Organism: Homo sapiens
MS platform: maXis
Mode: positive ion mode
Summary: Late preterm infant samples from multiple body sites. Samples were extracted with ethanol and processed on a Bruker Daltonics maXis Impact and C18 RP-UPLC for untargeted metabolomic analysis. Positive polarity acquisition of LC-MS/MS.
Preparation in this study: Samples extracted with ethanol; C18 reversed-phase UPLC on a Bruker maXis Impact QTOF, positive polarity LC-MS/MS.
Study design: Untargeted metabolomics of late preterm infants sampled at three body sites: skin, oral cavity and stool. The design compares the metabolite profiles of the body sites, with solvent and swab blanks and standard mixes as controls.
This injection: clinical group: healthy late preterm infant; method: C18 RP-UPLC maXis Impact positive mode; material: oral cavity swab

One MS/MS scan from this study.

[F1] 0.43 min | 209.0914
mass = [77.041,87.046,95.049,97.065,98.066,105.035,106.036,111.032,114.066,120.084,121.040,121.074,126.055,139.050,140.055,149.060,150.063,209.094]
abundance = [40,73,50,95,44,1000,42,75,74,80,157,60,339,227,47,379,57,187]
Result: The ion is C10H13N2O3+. (p = 0.98).
Peak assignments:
m/z 77.041 C6H5+
m/z 95.049 C6H7O+
m/z 97.065 C6H9O+
m/z 105.035 C7H5O+
m/z 121.040 C6H5N2O+ loss of C4H8O2
m/z 126.055 C6H8NO2+ loss of C4H5NO
m/z 139.050 C6H7N2O2+ loss of C4H6O
m/z 149.060 C9H9O2+ loss of CH4N2O
m/z 209.094 precursor
